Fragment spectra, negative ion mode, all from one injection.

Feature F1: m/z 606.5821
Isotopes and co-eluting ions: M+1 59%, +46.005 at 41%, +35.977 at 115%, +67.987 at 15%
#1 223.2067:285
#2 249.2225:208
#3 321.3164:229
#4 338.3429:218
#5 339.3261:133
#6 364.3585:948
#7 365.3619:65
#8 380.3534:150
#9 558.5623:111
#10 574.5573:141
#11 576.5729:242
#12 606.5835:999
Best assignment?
Composition C39H76NO3-; not identified further. Class: Sphingolipids. tR 17.7 min. Energy setting: 30.
Peaks:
  223.2067 C15H27O-
  249.2225 C17H29O-
  321.3164 C22H41O-
  338.3429 C22H44NO-
  339.3261 C22H43O2-
  364.3585 C24H46NO-
  380.3534 C24H46NO2-
  558.5623 C38H72NO-
  574.5573 C38H72NO2-
  576.5729 C38H74NO2-
  606.5835 C39H76NO3- (precursor)

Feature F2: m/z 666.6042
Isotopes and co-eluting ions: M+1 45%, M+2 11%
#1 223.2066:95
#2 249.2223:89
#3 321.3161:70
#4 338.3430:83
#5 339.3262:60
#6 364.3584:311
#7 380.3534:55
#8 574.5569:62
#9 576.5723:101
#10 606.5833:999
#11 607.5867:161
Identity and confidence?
Composition C41H80NO5-; not identified further. Class: Sphingolipids. tR 17.8 min. Energy setting: 30.
Peaks:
  223.2066 C15H27O-
  249.2223 C17H29O-
  321.3161 C22H41O-
  338.3430 C22H44NO-
  339.3262 C22H43O2-
  364.3584 C24H46NO-
  380.3534 C24H46NO2-
  574.5569 C38H72NO2-
  576.5723 C38H74NO2-
  606.5833 C39H76NO3-

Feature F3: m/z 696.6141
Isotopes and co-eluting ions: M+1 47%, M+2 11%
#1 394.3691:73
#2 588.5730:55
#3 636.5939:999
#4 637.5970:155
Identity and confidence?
Composition C42H82NO6-; not identified further. tR 17.8 min. Energy setting: 30.
Peaks:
  394.3691 C25H48NO2-
  588.5730 C39H74NO2-
  636.5939 C40H78NO4-

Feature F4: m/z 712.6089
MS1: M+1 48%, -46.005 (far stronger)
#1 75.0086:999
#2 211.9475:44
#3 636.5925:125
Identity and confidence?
Ion formula probably C42H82NO7-. tR 17.8 min. Energy setting: 30.
Peaks:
  75.0086 C2H3O3-
  636.5925 C40H78NO4-

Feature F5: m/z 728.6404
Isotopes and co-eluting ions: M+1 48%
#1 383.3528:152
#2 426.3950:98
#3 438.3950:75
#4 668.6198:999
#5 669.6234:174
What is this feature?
Likely formula C41H83NO5 ([M+CH3COO]-, ion C43H86NO7-). Class: Sphingolipids. tR 17.9 min. Energy setting: 30.
Peaks:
  383.3528 C24H47O3-
  426.3950 C26H52NO3-
  438.3950 C27H52NO3-
  668.6198 C41H82NO5-

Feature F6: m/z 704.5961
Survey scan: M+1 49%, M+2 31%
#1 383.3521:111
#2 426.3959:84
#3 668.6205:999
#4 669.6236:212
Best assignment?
[M+Cl]- of Cer 41:0;O4, C41H83NO5. tR 17.9 min. Energy setting: 30.
Peaks:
  383.3521 C24H47O3-
  426.3959 C26H52NO3-
  668.6205 C41H82NO5-

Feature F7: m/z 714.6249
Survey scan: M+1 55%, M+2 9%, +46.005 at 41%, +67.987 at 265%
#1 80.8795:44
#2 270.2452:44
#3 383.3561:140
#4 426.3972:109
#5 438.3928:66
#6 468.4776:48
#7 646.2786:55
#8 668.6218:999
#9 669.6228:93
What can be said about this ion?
Composition C42H84NO7-; not identified further. Class: Sphingolipids. tR 17.9 min. Energy setting: 30.
Peaks:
  383.3561 C27H45N-•
  468.4776 C30H62NO2-
  668.6218 C41H82NO5-

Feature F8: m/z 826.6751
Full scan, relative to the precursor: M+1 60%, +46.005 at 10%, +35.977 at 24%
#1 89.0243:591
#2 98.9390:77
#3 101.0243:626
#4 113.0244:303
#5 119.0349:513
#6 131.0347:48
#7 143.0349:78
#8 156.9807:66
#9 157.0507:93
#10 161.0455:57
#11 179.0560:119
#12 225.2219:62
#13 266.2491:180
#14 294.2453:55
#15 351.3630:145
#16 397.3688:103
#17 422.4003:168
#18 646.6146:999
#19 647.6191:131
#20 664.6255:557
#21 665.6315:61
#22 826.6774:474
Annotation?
Likely formula C48H93NO9 ([M-H]-, ion C48H92NO9-). tR 17.9 min. Energy setting: 30.
Peaks:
  89.0243 C3H5O3-
  101.0243 C4H5O3-
  113.0244 C5H5O3-
  119.0349 C4H7O4-
  131.0347 C5H7O4-
  143.0349 C6H7O4-
  157.0507 C7H9O4-
  161.0455 C6H9O5-
  179.0560 C6H11O6-
  225.2219 C15H29O-
  266.2491 C17H32NO-
  351.3630 C24H47O-
  397.3688 C25H49O3-
  422.4003 C27H52NO2-
  646.6146 C42H80NO3-
  664.6255 C42H82NO4-
  826.6774 C48H92NO9- (precursor)

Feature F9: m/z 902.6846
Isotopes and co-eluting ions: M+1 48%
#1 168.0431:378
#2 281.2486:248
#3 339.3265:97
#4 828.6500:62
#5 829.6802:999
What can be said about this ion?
Level 3: PC 18:1_22:0 | C48H94NO8P | [M+CH3COO]-. tR 18.0 min. Energy setting: 30.
Peaks:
  168.0431 C4H11NO4P-
  281.2486 C18H33O2-
  339.3265 C22H43O2-
  828.6500 C47H91NO8P-

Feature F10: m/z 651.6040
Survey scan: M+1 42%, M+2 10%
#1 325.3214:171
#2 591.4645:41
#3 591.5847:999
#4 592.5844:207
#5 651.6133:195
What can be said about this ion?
Likely formula C38H76N2O2 ([M+CH3COO]-, ion C40H79N2O4-). tR 18.0 min. Energy setting: 30.
Peaks:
  591.5847 C38H75N2O2-
Chance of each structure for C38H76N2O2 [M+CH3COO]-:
  0.31 CCCCCCCCCCCCCCCCCC(=O)NCCNC(=O)CCCCCCCCCCCCCCCCC
  0.69 not listed

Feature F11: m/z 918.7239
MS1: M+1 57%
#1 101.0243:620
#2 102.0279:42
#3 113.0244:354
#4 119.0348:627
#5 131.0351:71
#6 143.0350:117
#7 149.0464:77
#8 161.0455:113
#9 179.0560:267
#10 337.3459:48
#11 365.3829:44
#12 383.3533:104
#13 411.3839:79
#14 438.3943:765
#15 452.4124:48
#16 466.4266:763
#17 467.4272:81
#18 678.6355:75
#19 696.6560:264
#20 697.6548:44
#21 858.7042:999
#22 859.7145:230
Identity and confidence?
Likely formula C49H97NO10 ([M+CH3COO]-, ion C51H100NO12-). tR 18.0 min. Energy setting: 30.
Peaks:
  101.0243 C4H5O3-
  113.0244 C5H5O3-
  119.0348 C4H7O4-
  131.0351 C5H7O4-
  143.0350 C6H7O4-
  149.0464 C5H9O5-
  161.0455 C6H9O5-
  179.0560 C6H11O6-
  383.3533 C24H47O3-
  411.3839 C26H51O3-
  438.3943 C27H52NO3-
  466.4266 C29H56NO3-
  858.7042 C49H96NO10-

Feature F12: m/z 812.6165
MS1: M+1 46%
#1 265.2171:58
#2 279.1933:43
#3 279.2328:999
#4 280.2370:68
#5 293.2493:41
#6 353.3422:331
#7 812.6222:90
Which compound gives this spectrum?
Lipid: PE 18:2_23:0 (C46H88NO8P, [M-H]-). Chain lengths come from the fragments; sn-positions and double-bond positions are open. tR 18.0 min. Energy setting: 30.
Peaks:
  265.2171 C17H29O2-
  279.2328 C18H31O2-
  293.2493 C19H33O2-
  353.3422 C23H45O2-
  812.6222 C46H87NO8P- (precursor)

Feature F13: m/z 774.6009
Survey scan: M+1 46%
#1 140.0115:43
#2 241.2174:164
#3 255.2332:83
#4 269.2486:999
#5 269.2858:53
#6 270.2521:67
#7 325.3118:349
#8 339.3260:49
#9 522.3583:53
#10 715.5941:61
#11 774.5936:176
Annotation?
Head-group and chain ions give phosphatidylethanolamine: PE 17:0_21:0, C43H86NO8P, [M-H]-. Branching and the place of the chain on the backbone are not determined. tR 18.0 min. Energy setting: 30.
Peaks:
  140.0115 C2H7NO4P-
  241.2174 C15H29O2-
  255.2332 C16H31O2-
  269.2486 C17H33O2-
  269.2858 C18H37O-
  325.3118 C21H41O2-
  339.3260 C22H43O2-
  774.5936 C43H85NO8P- (precursor)

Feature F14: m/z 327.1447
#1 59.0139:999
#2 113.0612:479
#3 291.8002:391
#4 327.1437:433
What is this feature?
Composition C16H23O7-; not identified further. tR 18.0 min. Energy setting: 30.
Peaks:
  59.0139 C2H3O2-
  113.0612 C6H9O2-
  327.1437 C16H23O7- (precursor)

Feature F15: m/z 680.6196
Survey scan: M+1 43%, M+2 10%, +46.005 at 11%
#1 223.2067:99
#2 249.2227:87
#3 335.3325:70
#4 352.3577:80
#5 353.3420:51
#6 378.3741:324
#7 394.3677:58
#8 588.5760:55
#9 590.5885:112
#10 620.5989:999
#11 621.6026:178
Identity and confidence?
Likely formula C40H79NO3 ([M+CH3COO]-, ion C42H82NO5-). Class: Sphingolipids. tR 18.1 min. Energy setting: 30.
Peaks:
  223.2067 C15H27O-
  249.2227 C17H29O-
  335.3325 C23H43O-
  352.3577 C23H46NO-
  353.3420 C23H45O2-
  378.3741 C25H48NO-
  590.5885 C39H76NO2-
  620.5989 C40H78NO3-

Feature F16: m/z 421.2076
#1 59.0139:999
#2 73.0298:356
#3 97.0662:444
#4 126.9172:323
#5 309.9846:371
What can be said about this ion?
Composition C19H33O10-; not identified further. tR 18.1 min. Energy setting: 30.
Peaks:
  59.0139 C2H3O2-
  73.0298 C3H5O2-
  97.0662 C6H9O-

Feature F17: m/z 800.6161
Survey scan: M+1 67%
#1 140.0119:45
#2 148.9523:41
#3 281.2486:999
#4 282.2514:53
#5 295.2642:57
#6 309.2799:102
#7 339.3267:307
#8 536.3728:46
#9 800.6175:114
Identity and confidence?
Lipid: PE 18:1_22:0 (C45H88NO8P, [M-H]-). tR 18.1 min. Energy setting: 30.
Peaks:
  140.0119 C2H7NO4P-
  281.2486 C18H33O2-
  295.2642 C19H35O2-
  309.2799 C20H37O2-
  339.3267 C22H43O2-
  536.3728 C27H55NO7P-
  800.6175 C45H87NO8P- (precursor)

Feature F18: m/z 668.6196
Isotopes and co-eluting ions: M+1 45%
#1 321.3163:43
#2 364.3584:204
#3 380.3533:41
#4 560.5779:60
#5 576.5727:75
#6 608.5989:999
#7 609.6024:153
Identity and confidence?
Composition C41H82NO5-; not identified further. Class: Sphingolipids. tR 18.2 min. Energy setting: 30.
Peaks:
  321.3163 C22H41O-
  364.3584 C24H46NO-
  380.3533 C24H46NO2-
  560.5779 C38H74NO-
  576.5727 C38H74NO2-
  608.5989 C39H78NO3-

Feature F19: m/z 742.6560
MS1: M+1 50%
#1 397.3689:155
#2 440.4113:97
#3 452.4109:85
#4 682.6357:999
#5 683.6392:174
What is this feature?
[M+CH3COO]- of Cer 42:0;O4, C42H85NO5. tR 18.2 min. Energy setting: 30.
Peaks:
  397.3689 C25H49O3-
  440.4113 C27H54NO3-
  452.4109 C28H54NO3-
  682.6357 C42H84NO5-

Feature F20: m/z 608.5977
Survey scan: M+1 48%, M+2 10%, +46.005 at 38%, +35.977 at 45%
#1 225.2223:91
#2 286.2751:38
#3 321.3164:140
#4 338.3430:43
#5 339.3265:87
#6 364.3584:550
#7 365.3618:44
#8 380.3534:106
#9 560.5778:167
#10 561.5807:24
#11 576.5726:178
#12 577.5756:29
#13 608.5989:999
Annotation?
Composition C39H78NO3-; not identified further. tR 18.2 min. Energy setting: 30.
Peaks:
  225.2223 C15H29O-
  286.2751 C17H36NO2-
  321.3164 C22H41O-
  338.3430 C22H44NO-
  339.3265 C22H43O2-
  364.3584 C24H46NO-
  380.3534 C24H46NO2-
  560.5778 C38H74NO-
  576.5726 C38H74NO2-
  608.5989 C39H78NO3- (precursor)

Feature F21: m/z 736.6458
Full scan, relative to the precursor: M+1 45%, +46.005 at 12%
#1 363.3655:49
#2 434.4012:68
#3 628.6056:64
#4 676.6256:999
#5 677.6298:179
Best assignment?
Likely formula C43H83NO4 ([M+CH3COO]-, ion C45H86NO6-). Class: Fatty Acyls. tR 18.2 min. Energy setting: 30.
Peaks:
  434.4012 C28H52NO2-
  628.6056 C42H78NO2-
  676.6256 C43H82NO4-

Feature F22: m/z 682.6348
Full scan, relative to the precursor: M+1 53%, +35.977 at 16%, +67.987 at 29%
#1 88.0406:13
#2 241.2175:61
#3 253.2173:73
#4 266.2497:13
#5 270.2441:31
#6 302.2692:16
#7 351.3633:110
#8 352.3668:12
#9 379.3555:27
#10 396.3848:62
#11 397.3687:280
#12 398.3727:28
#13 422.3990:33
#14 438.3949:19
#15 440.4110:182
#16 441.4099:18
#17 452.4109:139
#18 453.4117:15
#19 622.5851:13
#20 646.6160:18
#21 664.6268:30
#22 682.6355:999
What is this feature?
Composition C42H84NO5-; not identified further. Class: Sphingolipids. tR 18.2 min. Energy setting: 30.
Peaks:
  88.0406 C3H6NO2-
  241.2175 C15H29O2-
  253.2173 C16H29O2-
  266.2497 C17H32NO-
  270.2441 C16H32NO2-
  302.2692 C17H36NO3-
  351.3633 C24H47O-
  396.3848 C25H50NO2-
  397.3687 C25H49O3-
  438.3949 C27H52NO3-
  440.4110 C27H54NO3-
  452.4109 C28H54NO3-
  646.6160 C42H80NO3-
  664.6268 C42H82NO4-
  682.6355 C42H84NO5- (precursor)

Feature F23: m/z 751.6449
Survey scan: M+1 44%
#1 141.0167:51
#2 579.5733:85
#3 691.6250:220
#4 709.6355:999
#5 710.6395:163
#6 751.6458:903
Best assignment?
Composition C46H87O7-; not identified further. tR 18.2 min. Energy setting: 30.
Peaks:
  579.5733 C38H75O3-
  691.6250 C44H83O5-
  709.6355 C44H85O6-
  751.6458 C46H87O7- (precursor)

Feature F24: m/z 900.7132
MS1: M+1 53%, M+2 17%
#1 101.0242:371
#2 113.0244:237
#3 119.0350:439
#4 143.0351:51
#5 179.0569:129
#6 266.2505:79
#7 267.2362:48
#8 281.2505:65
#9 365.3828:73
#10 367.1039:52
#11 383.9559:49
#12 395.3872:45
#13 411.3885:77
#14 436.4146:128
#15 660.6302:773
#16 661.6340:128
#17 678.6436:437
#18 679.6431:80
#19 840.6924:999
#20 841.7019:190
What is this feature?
Likely formula C49H95NO9 ([M+CH3COO]-, ion C51H98NO11-). Class: Sphingolipids. tR 18.2 min. Energy setting: 30.
Peaks:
  101.0242 C4H5O3-
  113.0244 C5H5O3-
  119.0350 C4H7O4-
  143.0351 C6H7O4-
  179.0569 C6H11O6-
  660.6302 C43H82NO3-
  840.6924 C49H94NO9-

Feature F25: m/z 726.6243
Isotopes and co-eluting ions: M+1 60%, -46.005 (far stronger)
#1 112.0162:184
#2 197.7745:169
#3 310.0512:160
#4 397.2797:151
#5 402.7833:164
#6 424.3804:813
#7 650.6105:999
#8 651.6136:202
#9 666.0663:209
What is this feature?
Composition C43H84NO7-; not identified further. This ion alone may not settle the call. tR 18.3 min. Energy setting: 30.
Peaks:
  112.0162 C5H4O3-•
  424.3804 C26H50NO3-
  650.6105 C41H80NO4-

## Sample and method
Organism: Caenorhabditis elegans
MS platform: Thermo Orbitrap ID-X Tribrid
Study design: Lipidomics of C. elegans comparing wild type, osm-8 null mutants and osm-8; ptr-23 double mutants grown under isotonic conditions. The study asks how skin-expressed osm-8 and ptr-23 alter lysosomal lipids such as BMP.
Time: day 1 adult
Material: whole worms (day 1 adults)
Genotype: wild type
Method: negative mode lipidomics, C18
Medium: NGM plates with OP50, 51 mM NaCl
Project: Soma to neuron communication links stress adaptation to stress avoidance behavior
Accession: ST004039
